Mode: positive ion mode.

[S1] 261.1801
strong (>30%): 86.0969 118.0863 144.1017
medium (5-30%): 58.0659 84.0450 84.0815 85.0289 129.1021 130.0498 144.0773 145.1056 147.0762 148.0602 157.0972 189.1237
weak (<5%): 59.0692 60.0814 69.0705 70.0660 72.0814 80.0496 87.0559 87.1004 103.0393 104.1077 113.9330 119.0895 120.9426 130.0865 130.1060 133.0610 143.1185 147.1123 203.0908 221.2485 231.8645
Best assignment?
Composition C12H25N2O4+; not identified further. Confidence 0.93. RT = 1.5 min.
Peak assignments: 58.0659: C3H8N+; 84.0450: C4H6NO+; 84.0815: C5H10N+; 85.0289: C4H5O2+; 86.0969: C5H12N+; 103.0393: C4H7O3+; 118.0863: C5H12NO2+; 129.1021: C6H13N2O+; 130.0498: C5H8NO3+; 130.0865: C6H12NO2+; 133.0610: C4H9N2O3+; 144.1017: C7H14NO2+; 147.0762: C5H11N2O3+; 148.0602: C5H10NO4+; 157.0972: C7H13N2O2+; 189.1237: C8H17N2O3+ loss of C4H8O

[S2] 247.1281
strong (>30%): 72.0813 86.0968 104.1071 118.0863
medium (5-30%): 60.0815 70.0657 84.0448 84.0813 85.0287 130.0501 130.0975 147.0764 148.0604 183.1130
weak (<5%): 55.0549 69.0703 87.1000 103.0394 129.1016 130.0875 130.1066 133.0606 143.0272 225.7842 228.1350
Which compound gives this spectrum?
Likely formula C10H18N2O5 ([M+H]+, ion C10H19N2O5+). Confidence 0.99. RT = 1.5 min.
Peak assignments: 60.0815: C3H10N+; 70.0657: C4H8N+; 72.0813: C4H10N+; 84.0448: C4H6NO+; 84.0813: C5H10N+; 85.0287: C4H5O2+; 86.0968: C5H12N+; 103.0394: C4H7O3+; 104.1071: C5H14NO+; 118.0863: C5H12NO2+; 129.1016: C6H13N2O+; 130.0501: C5H8NO3+; 133.0606: C4H9N2O3+; 147.0764: C5H11N2O3+; 148.0604: C5H10NO4+ loss of C5H9NO; 183.1130: C9H15N2O2+ loss of CH2O2 + H2O

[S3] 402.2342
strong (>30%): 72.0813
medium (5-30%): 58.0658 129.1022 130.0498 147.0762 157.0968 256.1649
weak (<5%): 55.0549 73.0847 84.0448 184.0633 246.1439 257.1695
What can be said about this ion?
Likely formula C17H31N5O6 ([M+H]+, ion C17H32N5O6+). Confidence 0.97. RT = 1.6 min.
Peak assignments: 58.0658: C3H8N+; 72.0813: C4H10N+; 129.1022: C6H13N2O+; 130.0498: C5H8NO3+; 147.0762: C5H11N2O3+; 157.0968: C7H13N2O2+; 246.1439: C10H20N3O4+; 256.1649: C12H22N3O3+

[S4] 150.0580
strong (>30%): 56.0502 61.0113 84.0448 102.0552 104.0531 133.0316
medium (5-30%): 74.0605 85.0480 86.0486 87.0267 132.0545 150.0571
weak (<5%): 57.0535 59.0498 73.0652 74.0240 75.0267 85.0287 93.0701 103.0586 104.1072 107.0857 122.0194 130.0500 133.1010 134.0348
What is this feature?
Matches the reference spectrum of Methionine. Formula C5H11NO2S, ion [M+H]+, structure CSCCC(N)C(=O)O. RT = 1.6 min.
Peak assignments: 56.0502: C3H6N+ loss of C2H6O2S; 61.0113: C2H5S+ loss of C3H7NO2; 74.0240: C2H4NO2+ loss of C3H8S; 74.0605: C3H8NO+ loss of C2H4OS; 84.0448: C4H6NO+ loss of CH6OS; 85.0287: C4H5O2+ loss of CH7NS; 87.0267: C4H7S+ loss of CH5NO2; 102.0552: C4H8NO2+ loss of CH4S; 104.0531: C4H10NS+ loss of CH2O2; 133.0316: C5H9O2S+ loss of NH3; 150.0571: C5H12NO2S+ (precursor)

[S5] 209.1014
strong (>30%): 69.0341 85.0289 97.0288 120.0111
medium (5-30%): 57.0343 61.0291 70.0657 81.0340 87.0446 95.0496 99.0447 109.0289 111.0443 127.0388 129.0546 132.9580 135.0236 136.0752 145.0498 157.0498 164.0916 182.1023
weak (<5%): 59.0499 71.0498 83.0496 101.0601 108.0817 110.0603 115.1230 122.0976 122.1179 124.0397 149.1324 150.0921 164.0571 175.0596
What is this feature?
Likely formula C8H16O6 ([M+H]+, ion C8H17O6+). Likely class: Organooxygen compounds. Confidence 0.97. RT = 1.7 min.
Peak assignments: 57.0343: C3H5O+; 61.0291: C2H5O2+; 69.0341: C4H5O+; 71.0498: C4H7O+; 81.0340: C5H5O+; 83.0496: C5H7O+; 85.0289: C4H5O2+; 87.0446: C4H7O2+; 95.0496: C6H7O+; 97.0288: C5H5O2+; 99.0447: C5H7O2+; 109.0289: C6H5O2+; 111.0443: C6H7O2+ loss of C2H10O4; 127.0388: C6H7O3+ loss of C2H10O3; 129.0546: C6H9O3+ loss of C2H8O3; 145.0498: C6H9O4+ loss of C2H8O2; 157.0498: C7H9O4+ loss of CH8O2; 175.0596: C7H11O5+ loss of CH6O

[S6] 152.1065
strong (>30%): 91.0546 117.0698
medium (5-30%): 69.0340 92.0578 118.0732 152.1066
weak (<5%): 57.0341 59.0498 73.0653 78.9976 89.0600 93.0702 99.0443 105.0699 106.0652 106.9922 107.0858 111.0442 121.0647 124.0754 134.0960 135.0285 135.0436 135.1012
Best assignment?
Composition C9H14NO+; not identified further. Confidence 1.00. RT = 1.7 min.
Peak assignments: 69.0340: C4H5O+ loss of C5H9N; 91.0546: C7H7+ loss of C2H7NO; 117.0698: C9H9+ loss of H2O + NH3; 152.1066: C9H14NO+ (precursor)

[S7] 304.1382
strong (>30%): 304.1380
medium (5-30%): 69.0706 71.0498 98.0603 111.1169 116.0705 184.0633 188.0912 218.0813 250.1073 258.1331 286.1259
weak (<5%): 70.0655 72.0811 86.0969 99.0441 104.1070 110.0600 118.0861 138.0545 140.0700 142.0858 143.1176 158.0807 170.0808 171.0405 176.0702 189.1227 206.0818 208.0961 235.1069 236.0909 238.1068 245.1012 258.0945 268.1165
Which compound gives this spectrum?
Composition C13H22NO7+; not identified further. Confidence 1.00. RT = 1.7 min.
Peak assignments: 69.0706: C5H9+; 70.0655: C4H8N+; 71.0498: C4H7O+; 72.0811: C4H10N+; 86.0969: C5H12N+; 98.0603: C5H8NO+; 99.0441: C5H7O2+; 104.1070: C5H14NO+; 110.0600: C6H8NO+; 111.1169: C8H15+; 116.0705: C5H10NO2+; 118.0861: C5H12NO2+; 138.0545: C7H8NO2+; 140.0700: C7H10NO2+; 142.0858: C7H12NO2+; 158.0807: C7H12NO3+; 170.0808: C8H12NO3+; 176.0702: C10H10NO2+; 188.0912: C8H14NO4+; 206.0818: C11H12NO3+ loss of C2H10O4; 208.0961: C11H14NO3+ loss of C2H8O4; 218.0813: C12H12NO3+ loss of CH10O4; 236.0909: C12H14NO4+ loss of CH8O3; 238.1068: C12H16NO4+ loss of CH6O3; 245.1012: C11H17O6+ loss of C2H5NO; 250.1073: C13H16NO4+ loss of 3 H2O; 258.1331: C12H20NO5+ loss of CH2O2; 304.1380: C13H22NO7+ (precursor)

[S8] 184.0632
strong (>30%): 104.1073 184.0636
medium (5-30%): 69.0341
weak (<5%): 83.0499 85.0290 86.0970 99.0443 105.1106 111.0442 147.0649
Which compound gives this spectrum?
Composition C5H14NO4S+; not identified further. Likely class: Organic sulfuric acids and derivatives. Confidence 1.00. RT = 1.7 min.
Peak assignments: 69.0341: C4H5O+; 104.1073: C5H14NO+ loss of SO3; 184.0636: C5H14NO4S+ (precursor)

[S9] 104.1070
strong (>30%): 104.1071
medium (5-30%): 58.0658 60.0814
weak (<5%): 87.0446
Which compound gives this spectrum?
Composition C5H14NO+; not identified further. Likely class: Organonitrogen compounds. May be an in-source fragment. Confidence 1.00. RT = 1.7 min.
Peak assignments: 58.0658: C3H8N+ loss of C2H6O; 60.0814: C3H10N+ loss of C2H4O; 104.1071: C5H14NO+ (precursor)

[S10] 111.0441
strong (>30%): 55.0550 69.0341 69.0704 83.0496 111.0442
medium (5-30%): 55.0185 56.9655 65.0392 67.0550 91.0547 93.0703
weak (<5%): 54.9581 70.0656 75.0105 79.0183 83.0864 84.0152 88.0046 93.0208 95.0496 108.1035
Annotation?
Composition C6H7O2+; not identified further. Confidence 0.95. RT = 1.7 min.
Peak assignments: 55.0185: C3H3O+ loss of C3H4O; 55.0550: C4H7+ loss of C2O2; 65.0392: C5H5+ loss of CH2O2; 67.0550: C5H7+ loss of CO2; 69.0341: C4H5O+ loss of C2H2O; 79.0183: C5H3O+ loss of CH4O; 83.0496: C5H7O+ loss of CO; 111.0442: C6H7O2+ (precursor)

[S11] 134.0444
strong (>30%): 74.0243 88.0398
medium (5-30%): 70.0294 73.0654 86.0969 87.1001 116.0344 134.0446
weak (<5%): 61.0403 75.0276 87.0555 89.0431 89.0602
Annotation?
Aspartic acid, NC(CC(=O)O)C(=O)O; C4H7NO4, [M+H]+. No standard was run. Likely class: Carboxylic acids and derivatives. Confidence 0.94. RT = 1.7 min.
Candidates for C4H7NO4 [M+H]+, with the chance of each: Aspartic acid, NC(CC(=O)O)C(=O)O (94%); not listed (6%)
Peak assignments: 70.0294: C3H4NO+ loss of CH2O2 + H2O; 74.0243: C2H4NO2+ loss of C2H4O2; 88.0398: C3H6NO2+ loss of CH2O2; 116.0344: C4H6NO3+ loss of H2O; 134.0446: C4H8NO4+ (precursor)

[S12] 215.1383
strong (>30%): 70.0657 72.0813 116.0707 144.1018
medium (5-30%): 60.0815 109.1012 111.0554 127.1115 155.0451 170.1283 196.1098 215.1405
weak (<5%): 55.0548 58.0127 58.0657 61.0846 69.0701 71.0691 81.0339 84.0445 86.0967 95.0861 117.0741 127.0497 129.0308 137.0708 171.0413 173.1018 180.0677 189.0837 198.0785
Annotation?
Likely formula C10H18N2O3 ([M+H]+, ion C10H19N2O3+). Likely class: Carboxylic acids and derivatives. Confidence 0.92. RT = 1.7 min.
Candidates for C10H18N2O3 [M+H]+, with the chance of each: Valylproline, CC(C)C(N)C(=O)N1CCCC1C(=O)O (29%); not listed (71%)
Peak assignments: 60.0815: C3H10N+; 70.0657: C4H8N+; 72.0813: C4H10N+; 109.1012: C8H13+; 111.0554: C5H7N2O+; 116.0707: C5H10NO2+ loss of C5H9NO; 127.1115: C8H15O+ loss of C2H4N2O2; 144.1018: C7H14NO2+ loss of C3H5NO; 215.1405: C10H19N2O3+ (precursor)

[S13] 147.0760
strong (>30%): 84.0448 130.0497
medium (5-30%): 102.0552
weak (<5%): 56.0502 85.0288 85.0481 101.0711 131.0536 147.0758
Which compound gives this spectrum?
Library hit: Glutamine; C5H10N2O3; [M+H]+; N=C(O)CCC(N)C(=O)O. RT = 1.7 min.
Peak assignments: 56.0502: C3H6N+ loss of C2H5NO3; 84.0448: C4H6NO+ loss of CH5NO2; 85.0288: C4H5O2+ loss of CH6N2O; 101.0711: C4H9N2O+ loss of CH2O2; 102.0552: C4H8NO2+ loss of CH3NO; 130.0497: C5H8NO3+ loss of NH3; 147.0758: C5H11N2O3+ (precursor)

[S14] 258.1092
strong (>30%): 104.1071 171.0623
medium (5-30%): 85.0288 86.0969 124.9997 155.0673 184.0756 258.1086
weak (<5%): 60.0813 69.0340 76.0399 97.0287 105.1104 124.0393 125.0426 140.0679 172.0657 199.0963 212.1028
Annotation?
Composition C8H21NO6P+; not identified further. Confidence 0.95. RT = 1.7 min.
Peak assignments: 85.0288: C4H5O2+; 86.0969: C5H12N+; 104.1071: C5H14NO+; 124.9997: C2H6O4P+; 258.1086: C8H21NO6P+ (precursor)

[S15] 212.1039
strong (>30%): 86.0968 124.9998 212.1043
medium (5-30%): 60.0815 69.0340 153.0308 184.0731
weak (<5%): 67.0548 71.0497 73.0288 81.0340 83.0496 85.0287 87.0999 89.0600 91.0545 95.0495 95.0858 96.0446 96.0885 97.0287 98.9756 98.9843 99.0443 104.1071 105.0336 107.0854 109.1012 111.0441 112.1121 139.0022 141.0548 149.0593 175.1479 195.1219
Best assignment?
Composition C7H19NO4P+; not identified further. Confidence 0.96. RT = 1.9 min.
Candidates for C7H19NO4P [M]+, with the chance of each: 2-[ethoxy(hydroxy)phosphoryl]oxyethyl-trimethylazanium, CCOP(=O)(O)OCC[N+](C)(C)C (32%); not listed (68%)
Peak assignments: 60.0815: C3H10N+; 69.0340: C4H5O+; 81.0340: C5H5O+; 86.0968: C5H12N+; 105.0336: C7H5O+; 124.9998: C2H6O4P+ loss of C5H13N; 153.0308: C4H10O4P+ loss of C3H9N; 184.0731: C5H15NO4P+ loss of C2H4; 212.1043: C7H19NO4P+ (precursor)

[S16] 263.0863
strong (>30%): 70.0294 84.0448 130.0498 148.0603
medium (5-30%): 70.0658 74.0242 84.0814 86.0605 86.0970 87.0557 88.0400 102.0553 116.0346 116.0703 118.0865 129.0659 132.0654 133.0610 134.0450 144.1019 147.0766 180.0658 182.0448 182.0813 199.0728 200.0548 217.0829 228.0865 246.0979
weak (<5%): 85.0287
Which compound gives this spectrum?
Likely formula C9H14N2O7 ([M+H]+, ion C9H15N2O7+). Confidence 0.94. RT = 1.9 min.
Candidates for C9H14N2O7 [M+H]+, with the chance of each: beta-Asp-Glu, NC(CC(=O)NC(CCC(=O)O)C(=O)O)C(=O)O (27%); Asp-Glu, NC(CC(=O)O)C(=O)NC(CCC(=O)O)C(=O)O (4%); not listed (69%)
Peak assignments: 70.0294: C3H4NO+; 70.0658: C4H8N+; 74.0242: C2H4NO2+; 84.0448: C4H6NO+; 84.0814: C5H10N+; 85.0287: C4H5O2+; 86.0605: C4H8NO+; 86.0970: C5H12N+; 87.0557: C3H7N2O+; 88.0400: C3H6NO2+; 102.0553: C4H8NO2+; 116.0346: C4H6NO3+; 116.0703: C5H10NO2+; 118.0865: C5H12NO2+; 129.0659: C5H9N2O2+; 130.0498: C5H8NO3+; 132.0654: C5H10NO3+; 133.0610: C4H9N2O3+; 134.0450: C4H8NO4+; 144.1019: C7H14NO2+; 147.0766: C5H11N2O3+; 148.0603: C5H10NO4+; 182.0448: C8H8NO4+ loss of CH7NO3; 200.0548: C8H10NO5+ loss of CH5NO2; 217.0829: C8H13N2O5+ loss of CH2O2

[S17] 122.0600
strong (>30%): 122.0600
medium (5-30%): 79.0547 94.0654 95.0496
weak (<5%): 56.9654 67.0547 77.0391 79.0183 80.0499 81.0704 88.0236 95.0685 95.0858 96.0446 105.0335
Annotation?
Composition C7H8NO+; not identified further. Confidence 1.00. RT = 1.9 min.
Candidates, with the chance of each: Benzamide, NC(=O)c1ccccc1 as [M+H]+ (18%); Gabaculine, NC1C=CC=C(C(=O)O)C1 as [M+H-H2O]+ (7%); NC=C1C=CC=CC1=O as [M+H]+ (3%); 6-aminocyclohexa-1,3-diene-1-carboxylic acid, NC1CC=CC=C1C(=O)O as [M+H-H2O]+ (3%); not listed (69%)
Peak assignments: 67.0547: C5H7+ loss of C2HNO; 79.0183: C5H3O+ loss of C2H5N; 79.0547: C6H7+ loss of HNCO; 80.0499: C5H6N+ loss of C2H2O; 94.0654: C6H8N+ loss of CO; 95.0496: C6H7O+ loss of HCN; 105.0335: C7H5O+ loss of NH3; 122.0600: C7H8NO+ (precursor)

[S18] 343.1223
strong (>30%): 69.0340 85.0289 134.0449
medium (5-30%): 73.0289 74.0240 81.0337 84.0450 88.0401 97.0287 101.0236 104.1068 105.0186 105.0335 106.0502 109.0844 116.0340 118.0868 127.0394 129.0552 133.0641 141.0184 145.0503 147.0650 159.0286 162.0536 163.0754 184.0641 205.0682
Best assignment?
Composition C12H23O11+; not identified further. Confidence 1.00. RT = 1.9 min.
Peak assignments: 69.0340: C4H5O+; 73.0289: C3H5O2+; 81.0337: C5H5O+; 85.0289: C4H5O2+; 97.0287: C5H5O2+; 101.0236: C4H5O3+; 105.0186: C3H5O4+; 105.0335: C7H5O+; 127.0394: C6H7O3+; 129.0552: C6H9O3+; 133.0641: C9H9O+; 141.0184: C6H5O4+; 145.0503: C6H9O4+; 147.0650: C6H11O4+; 159.0286: C6H7O5+; 163.0754: C10H11O2+

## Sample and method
Organisms in the study include: Bacteria, Fungi
Mass spectrometer: Q Exactive Plus
Preparation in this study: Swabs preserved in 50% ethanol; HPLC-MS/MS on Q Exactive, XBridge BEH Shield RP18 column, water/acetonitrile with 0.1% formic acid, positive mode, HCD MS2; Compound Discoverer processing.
Material: building material coupon swab
Setting: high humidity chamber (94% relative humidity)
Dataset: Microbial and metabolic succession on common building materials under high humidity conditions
Tags: metabolomics, built environment
